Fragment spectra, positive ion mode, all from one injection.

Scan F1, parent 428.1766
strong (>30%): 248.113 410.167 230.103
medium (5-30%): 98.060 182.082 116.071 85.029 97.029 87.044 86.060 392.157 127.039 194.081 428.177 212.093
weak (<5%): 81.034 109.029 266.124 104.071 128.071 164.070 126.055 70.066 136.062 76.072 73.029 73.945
Ion C16H30NO12+, likely [M+H]+ of C16H29NO12; structure open. RT = 1.0 min.
Peak assignments: 81.034 C5H5O+ | 85.029 C4H5O2+ | 86.060 C4H8NO+ | 87.044 C4H7O2+ | 97.029 C5H5O2+ | 98.060 C5H8NO+ | 116.071 C5H10NO2+ | 127.039 C6H7O3+ | 182.082 C9H12NO3+ | 194.081 C10H12NO3+ | 212.093 C10H14NO4+ | 230.103 C10H16NO5+ | 248.113 C10H18NO6+ | 392.157 C16H26NO10+ | 410.167 C16H28NO11+ | 428.177 C16H30NO12+ (precursor)
Candidates for C16H29NO12 [M+H]+, with the chance of each: 6% O=C(O)CCCNCC1(O)OCC(O)C(OC2OC(CO)C(O)C(O)C2O)C1O (in silico) | 4% O=C(O)CCCNCC1(O)OC(CO)C(OC2OC(CO)C(O)C(O)C2O)C1O (in silico) | 90% not listed

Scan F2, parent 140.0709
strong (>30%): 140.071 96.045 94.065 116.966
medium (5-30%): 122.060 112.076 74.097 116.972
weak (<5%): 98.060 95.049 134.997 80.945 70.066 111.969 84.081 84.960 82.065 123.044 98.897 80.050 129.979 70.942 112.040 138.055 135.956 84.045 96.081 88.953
Composition C7H10NO2+; not identified further. RT = 1.0 min.
Peak assignments: 70.066 C4H8N+ | 82.065 C5H8N+ | 84.081 C5H10N+ | 94.065 C6H8N+ | 95.049 C6H7O+ | 96.045 C5H6NO+ | 98.060 C5H8NO+ | 112.076 C6H10NO+ | 122.060 C7H8NO+ | 123.044 C7H7O2+ | 140.071 C7H10NO2+ (precursor)

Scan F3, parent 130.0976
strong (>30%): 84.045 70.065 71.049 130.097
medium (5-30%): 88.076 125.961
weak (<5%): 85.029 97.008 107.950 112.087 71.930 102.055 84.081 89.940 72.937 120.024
Composition C5H12N3O+; not identified further. May be an in-source fragment. RT = 1.0 min.
Peak assignments: 70.065 C4H8N+ | 71.049 C4H7O+ | 84.045 C4H6NO+ | 88.076 C4H10NO+ | 130.097 C5H12N3O+ (precursor)

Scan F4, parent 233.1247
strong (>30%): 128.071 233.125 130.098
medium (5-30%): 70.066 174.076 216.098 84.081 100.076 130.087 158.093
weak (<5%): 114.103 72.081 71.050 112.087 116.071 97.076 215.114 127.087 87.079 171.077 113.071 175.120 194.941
Level 3: related to the [M+H]+ ion of Octopine, CC(NC(CCCN=C(N)N)C(=O)O)C(=O)O, with -CH2 (-14.0157 Da). Ion C8H17N4O4+, neutral C8H16N4O4. Probably one CH2 fewer (demethylated form or lower homolog); the site is not known. The scaffold is a hypothesis. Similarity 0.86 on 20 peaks. RT = 1.1 min.
Peak assignments: 70.066 C4H8N+ | 72.081 C4H10N+ | 84.081 C5H10N+ | 97.076 C5H9N2+ | 100.076 C5H10NO+ | 112.087 C5H10N3+ | 113.071 C5H9N2O+ | 114.103 C5H12N3+ | 116.071 C5H10NO2+ | 127.087 C6H11N2O+ | 128.071 C6H10NO2+ | 130.087 C6H12NO2+ | 130.098 C5H12N3O+ | 158.093 C6H12N3O2+ | 171.077 C7H11N2O3+ | 174.076 C7H12NO4+ | 175.120 C6H15N4O2+ | 215.114 C8H15N4O3+ | 216.098 C8H14N3O4+ | 233.125 C8H17N4O4+ (precursor)

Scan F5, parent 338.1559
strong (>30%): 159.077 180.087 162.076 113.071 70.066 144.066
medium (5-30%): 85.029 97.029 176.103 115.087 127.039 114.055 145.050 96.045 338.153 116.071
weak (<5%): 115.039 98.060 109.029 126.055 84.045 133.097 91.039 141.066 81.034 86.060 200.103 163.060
Ion C12H24N3O8+, likely [M+H]+ of C12H23N3O8; structure open. Likely class: Carboxylic acids and derivatives. RT = 1.1 min.
Peak assignments: 70.066 C4H8N+ | 84.045 C4H6NO+ | 85.029 C4H5O2+ | 96.045 C5H6NO+ | 97.029 C5H5O2+ | 98.060 C5H8NO+ | 109.029 C6H5O2+ | 113.071 C5H9N2O+ | 114.055 C5H8NO2+ | 115.039 C5H7O3+ | 115.087 C5H11N2O+ | 116.071 C5H10NO2+ | 126.055 C6H8NO2+ | 127.039 C6H7O3+ | 144.066 C6H10NO3+ | 145.050 C6H9O4+ | 159.077 C6H11N2O3+ | 162.076 C6H12NO4+ | 176.103 C6H14N3O3+ | 180.087 C6H14NO5+ | 338.153 C12H24N3O8+ (precursor)
Candidates for C12H23N3O8 [M+H]+, with the chance of each: 18% NC(=O)NCCCC(NC1OC(CO)C(O)C(O)C1O)C(=O)O | 9% NC(CCCNC(=O)NC1OC(CO)C(O)C(O)C1O)C(=O)O (in silico) | 73% not listed

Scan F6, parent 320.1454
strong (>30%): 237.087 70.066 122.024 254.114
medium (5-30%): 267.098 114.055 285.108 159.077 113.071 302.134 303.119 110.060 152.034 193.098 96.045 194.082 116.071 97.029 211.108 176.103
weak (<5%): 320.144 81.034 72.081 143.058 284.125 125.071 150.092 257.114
Composition C12H22N3O7+; not identified further. RT = 1.1 min.
Peak assignments: 70.066 C4H8N+ | 72.081 C4H10N+ | 81.034 C5H5O+ | 96.045 C5H6NO+ | 97.029 C5H5O2+ | 110.060 C6H8NO+ | 113.071 C5H9N2O+ | 114.055 C5H8NO2+ | 116.071 C5H10NO2+ | 122.024 C6H4NO2+ | 152.034 C7H6NO3+ | 159.077 C6H11N2O3+ | 176.103 C6H14N3O3+ | 193.098 C10H13N2O2+ | 194.082 C10H12NO3+ | 211.108 C10H15N2O3+ | 237.087 C11H13N2O4+ | 254.114 C11H16N3O4+ | 267.098 C12H15N2O5+ | 285.108 C12H17N2O6+ | 302.134 C12H20N3O6+ | 303.119 C12H19N2O7+ | 320.144 C12H22N3O7+ (precursor)

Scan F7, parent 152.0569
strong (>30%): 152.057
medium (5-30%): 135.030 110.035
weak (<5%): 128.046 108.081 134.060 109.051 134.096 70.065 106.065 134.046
Composition C5H6N5O+; not identified further. Likely class: Imidazopyrimidines. RT = 1.2 min.
Peak assignments: 109.051 C4H5N4+ | 110.035 C4H4N3O+ | 134.046 C5H4N5+ | 135.030 C5H3N4O+ | 152.057 C5H6N5O+ (precursor)

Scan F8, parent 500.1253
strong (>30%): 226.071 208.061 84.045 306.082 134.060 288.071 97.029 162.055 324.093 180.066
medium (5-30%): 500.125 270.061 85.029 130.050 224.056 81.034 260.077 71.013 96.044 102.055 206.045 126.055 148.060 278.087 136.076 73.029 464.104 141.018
Composition C17H26NO16+; not identified further. RT = 1.2 min.
Peak assignments: 71.013 C3H3O2+ | 73.029 C3H5O2+ | 81.034 C5H5O+ | 84.045 C4H6NO+ | 85.029 C4H5O2+ | 96.044 C5H6NO+ | 97.029 C5H5O2+ | 102.055 C4H8NO2+ | 126.055 C6H8NO2+ | 130.050 C5H8NO3+ | 134.060 C8H8NO+ | 136.076 C8H10NO+ | 141.018 C6H5O4+ | 148.060 C5H10NO4+ | 162.055 C9H8NO2+ | 180.066 C9H10NO3+ | 206.045 C10H8NO4+ | 208.061 C10H10NO4+ | 224.056 C10H10NO5+ | 226.071 C10H12NO5+ | 260.077 C10H14NO7+ | 270.061 C11H12NO7+ | 278.087 C10H16NO8+ | 288.071 C11H14NO8+ | 306.082 C11H16NO9+ | 324.093 C11H18NO10+ | 464.104 C17H22NO14+ | 500.125 C17H26NO16+ (precursor)

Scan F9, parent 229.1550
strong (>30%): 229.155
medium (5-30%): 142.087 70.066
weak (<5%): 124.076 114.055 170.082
Ion C11H21N2O3+, likely [M+H]+ of C11H20N2O3; structure open. RT = 1.2 min.
Peak assignments: 70.066 C4H8N+ | 114.055 C5H8NO2+ | 124.076 C7H10NO+ | 142.087 C7H12NO2+ | 170.082 C8H12NO3+ | 229.155 C11H21N2O3+ (precursor)

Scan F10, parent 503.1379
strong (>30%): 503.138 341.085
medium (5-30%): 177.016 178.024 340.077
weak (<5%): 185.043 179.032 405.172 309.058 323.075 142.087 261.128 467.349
Ion C19H28NaO14+, likely [M+Na]+ of C19H28O14; structure open. RT = 1.3 min.
Peak assignments: 177.016 C7H6NaO4+ | 178.024 C7H7NaO4+• | 179.032 C7H8NaO4+ | 185.043 C6H10NaO5+ | 309.058 C12H14NaO8+ | 340.077 C13H17NaO9+• | 341.085 C13H18NaO9+ | 503.138 C19H28NaO14+ (precursor)
Candidates for C19H28O14 [M+Na]+, with the chance of each: 11% COc1cc(O)cc(OC2OC(CO)C(O)C(O)C2O)c1OC1OC(CO)C(O)C(O)C1O (in silico) | 4% COc1c(OC2OC(CO)C(O)C(O)C2O)ccc(OC2OC(CO)C(O)C(O)C2O)c1O (in silico) | 4% COc1cc(OC2OC(CO)C(O)C(O)C2O)cc(O)c1OC1OC(CO)C(O)C(O)C1O (in silico) | 81% not listed

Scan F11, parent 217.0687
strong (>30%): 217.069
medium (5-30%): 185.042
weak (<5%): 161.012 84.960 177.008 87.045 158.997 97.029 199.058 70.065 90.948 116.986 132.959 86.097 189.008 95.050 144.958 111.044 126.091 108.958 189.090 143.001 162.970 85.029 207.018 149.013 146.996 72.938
Ion C7H14NaO6+, likely [M+Na]+ of C7H14O6; structure open. RT = 1.3 min.
Peak assignments: 85.029 C4H5O2+ | 87.045 C4H7O2+ | 95.050 C6H7O+ | 97.029 C5H5O2+ | 111.044 C6H7O2+ | 185.042 C6H10NaO5+ | 199.058 C7H12NaO5+ | 217.069 C7H14NaO6+ (precursor)
Candidates for C7H14O6 [M+Na]+, with the chance of each: 10% Methyl beta-galactoside, COC1OC(CO)C(O)C(O)C1O | 6% Methyl alpha-glucofuranoside, COC1OC(C(O)CO)C(O)C1O | 4% 3-O-Methyl-Beta-Glucopyranose, COC1C(O)C(O)OC(CO)C1O | 80% not listed

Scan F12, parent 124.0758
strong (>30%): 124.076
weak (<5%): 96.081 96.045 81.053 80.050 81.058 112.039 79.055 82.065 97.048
Composition C7H10NO+; not identified further. RT = 1.7 min.
Peak assignments: 79.055 C6H7+ | 80.050 C5H6N+ | 82.065 C5H8N+ | 96.045 C5H6NO+ | 96.081 C6H10N+ | 124.076 C7H10NO+ (precursor)

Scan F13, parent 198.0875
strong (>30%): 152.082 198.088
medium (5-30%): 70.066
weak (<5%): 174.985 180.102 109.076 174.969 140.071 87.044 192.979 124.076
Ion C8H12N3O3+, likely [M+H]+ of C8H11N3O3; structure open. RT = 1.7 min.
Peak assignments: 70.066 C4H8N+ | 152.082 C7H10N3O+ | 198.088 C8H12N3O3+ (precursor)
Candidates for C8H11N3O3 [M+H]+, with the chance of each: 15% N-Acetylhistidine, CC(=O)NC(Cc1cnc[nH]1)C(=O)O | 85% not listed

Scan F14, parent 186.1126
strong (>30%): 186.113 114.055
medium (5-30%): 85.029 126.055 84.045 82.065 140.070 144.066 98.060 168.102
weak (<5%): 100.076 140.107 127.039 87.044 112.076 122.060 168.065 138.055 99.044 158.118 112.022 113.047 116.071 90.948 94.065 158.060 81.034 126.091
Composition C9H16NO3+; not identified further. RT = 3.5 min.
Peak assignments: 82.065 C5H8N+ | 84.045 C4H6NO+ | 85.029 C4H5O2+ | 87.044 C4H7O2+ | 98.060 C5H8NO+ | 99.044 C5H7O2+ | 100.076 C5H10NO+ | 112.076 C6H10NO+ | 114.055 C5H8NO2+ | 116.071 C5H10NO2+ | 122.060 C7H8NO+ | 126.055 C6H8NO2+ | 127.039 C6H7O3+ | 138.055 C7H8NO2+ | 140.070 C7H10NO2+ | 140.107 C8H14NO+ | 144.066 C6H10NO3+ | 158.118 C8H16NO2+ | 168.102 C9H14NO2+ | 186.113 C9H16NO3+ (precursor)

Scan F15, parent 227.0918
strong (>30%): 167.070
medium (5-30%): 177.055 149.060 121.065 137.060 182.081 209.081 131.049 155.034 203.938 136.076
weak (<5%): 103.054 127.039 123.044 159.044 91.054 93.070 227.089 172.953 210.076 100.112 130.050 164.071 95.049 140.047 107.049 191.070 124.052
Ion C11H15O5+, likely [M+H]+ of C11H14O5; structure open. RT = 4.2 min.
Peak assignments: 91.054 C7H7+ | 93.070 C7H9+ | 103.054 C8H7+ | 121.065 C8H9O+ | 123.044 C7H7O2+ | 127.039 C6H7O3+ | 131.049 C9H7O+ | 137.060 C8H9O2+ | 149.060 C9H9O2+ | 155.034 C7H7O4+ | 159.044 C10H7O2+ | 167.070 C9H11O3+ | 177.055 C10H9O3+ | 209.081 C11H13O4+ | 227.089 C11H15O5+ (precursor)

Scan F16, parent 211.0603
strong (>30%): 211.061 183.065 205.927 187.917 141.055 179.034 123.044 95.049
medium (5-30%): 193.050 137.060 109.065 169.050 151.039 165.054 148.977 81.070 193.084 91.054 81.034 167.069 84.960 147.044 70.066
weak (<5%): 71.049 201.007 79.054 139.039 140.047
Composition C10H11O5+; not identified further. RT = 6.5 min.
Peak assignments: 71.049 C4H7O+ | 81.034 C5H5O+ | 81.070 C6H9+ | 91.054 C7H7+ | 95.049 C6H7O+ | 109.065 C7H9O+ | 123.044 C7H7O2+ | 137.060 C8H9O2+ | 141.055 C7H9O3+ | 147.044 C9H7O2+ | 151.039 C8H7O3+ | 165.054 C9H9O3+ | 169.050 C8H9O4+ | 179.034 C9H7O4+ | 183.065 C9H11O4+ | 193.050 C10H9O4+ | 211.061 C10H11O5+ (precursor)

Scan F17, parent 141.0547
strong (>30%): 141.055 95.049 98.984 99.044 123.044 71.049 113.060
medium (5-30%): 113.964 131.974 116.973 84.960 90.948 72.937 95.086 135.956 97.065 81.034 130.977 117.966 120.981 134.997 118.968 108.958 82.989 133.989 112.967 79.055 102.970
Composition C7H9O3+; not identified further. RT = 6.7 min.
Peak assignments: 71.049 C4H7O+ | 79.055 C6H7+ | 81.034 C5H5O+ | 95.049 C6H7O+ | 97.065 C6H9O+ | 99.044 C5H7O2+ | 113.060 C6H9O2+ | 123.044 C7H7O2+ | 141.055 C7H9O3+ (precursor)

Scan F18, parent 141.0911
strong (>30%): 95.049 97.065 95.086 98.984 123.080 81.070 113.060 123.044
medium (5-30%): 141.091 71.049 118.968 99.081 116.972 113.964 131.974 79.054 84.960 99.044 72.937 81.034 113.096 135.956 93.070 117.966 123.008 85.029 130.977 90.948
Composition C8H13O2+; not identified further. RT = 7.3 min.
Peak assignments: 71.049 C4H7O+ | 79.054 C6H7+ | 81.034 C5H5O+ | 81.070 C6H9+ | 85.029 C4H5O2+ | 93.070 C7H9+ | 95.049 C6H7O+ | 95.086 C7H11+ | 97.065 C6H9O+ | 99.044 C5H7O2+ | 99.081 C6H11O+ | 113.060 C6H9O2+ | 113.096 C7H13O+ | 123.080 C8H11O+ | 141.091 C8H13O2+ (precursor)
Candidates, with the chance of each: 5% 3-(oxan-2-yl)propanoic acid, O=C(O)CCC1CCCCO1 as [M+H-H2O]+ | 5% Dimedone, CC1(C)CC(=O)CC(=O)C1 as [M+H]+ | 5% 5-(1-hydroxy-2-methylpropyl)oxolan-2-one, CC(C)C(O)C1CCC(=O)O1 as [M+H-H2O]+ | 85% not listed

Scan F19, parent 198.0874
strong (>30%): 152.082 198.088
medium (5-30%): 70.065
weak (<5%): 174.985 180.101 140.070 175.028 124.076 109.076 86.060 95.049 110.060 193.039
Ion C8H12N3O3+, likely [M+H]+ of C8H11N3O3; structure open. RT = 7.4 min.
Peak assignments: 70.065 C4H8N+ | 152.082 C7H10N3O+ | 198.088 C8H12N3O3+ (precursor)
Candidates for C8H11N3O3 [M+H]+, with the chance of each: 15% N-Acetylhistidine, CC(=O)NC(Cc1cnc[nH]1)C(=O)O | 85% not listed

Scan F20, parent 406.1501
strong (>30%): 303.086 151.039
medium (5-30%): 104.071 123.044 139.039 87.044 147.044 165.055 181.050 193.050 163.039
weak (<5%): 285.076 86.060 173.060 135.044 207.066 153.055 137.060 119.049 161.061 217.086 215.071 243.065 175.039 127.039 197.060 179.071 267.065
Ion C20H24NO8+, likely [M+H]+ of C20H23NO8; structure open. RT = 7.5 min.
Peak assignments: 87.044 C4H7O2+ | 104.071 C4H10NO2+ | 123.044 C7H7O2+ | 139.039 C7H7O3+ | 147.044 C9H7O2+ | 151.039 C8H7O3+ | 163.039 C9H7O3+ | 165.055 C9H9O3+ | 181.050 C9H9O4+ | 193.050 C10H9O4+ | 285.076 C16H13O5+ | 303.086 C16H15O6+
Candidates for C20H23NO8 [M+H]+, with the chance of each: 20% O=C(O)CCCNCc1c(O)cc(O)c2c1OC(c1ccc(O)c(O)c1)C(O)C2 (in silico) | 80% not listed

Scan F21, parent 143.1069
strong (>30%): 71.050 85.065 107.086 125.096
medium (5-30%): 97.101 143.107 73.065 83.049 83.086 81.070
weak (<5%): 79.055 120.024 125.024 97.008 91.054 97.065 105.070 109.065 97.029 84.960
Ion C8H15O2+, likely [M+H]+ of C8H14O2; structure open. RT = 7.6 min.
Peak assignments: 71.050 C4H7O+ | 73.065 C4H9O+ | 79.055 C6H7+ | 81.070 C6H9+ | 83.049 C5H7O+ | 83.086 C6H11+ | 85.065 C5H9O+ | 97.101 C7H13+ | 107.086 C8H11+ | 125.096 C8H13O+ | 143.107 C8H15O2+ (precursor)

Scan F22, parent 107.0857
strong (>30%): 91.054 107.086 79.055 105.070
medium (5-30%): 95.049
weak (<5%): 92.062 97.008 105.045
Composition C8H11+; not identified further. Possibly an in-source product of F21. RT = 7.6 min.
Peak assignments: 79.055 C6H7+ | 91.054 C7H7+ | 107.086 C8H11+ (precursor)

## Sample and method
Organism or sample type: Solanum lycopersicum
Acquired on: Q Exactive
Preparation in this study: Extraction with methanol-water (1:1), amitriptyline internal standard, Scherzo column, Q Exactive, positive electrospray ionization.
This injection: method: Scherzo column, positive ESI, Q Exactive; material: Endocarp; extract: methanol-water (1:1)
Dataset: Tomato Endophyte Positive Mode
Repository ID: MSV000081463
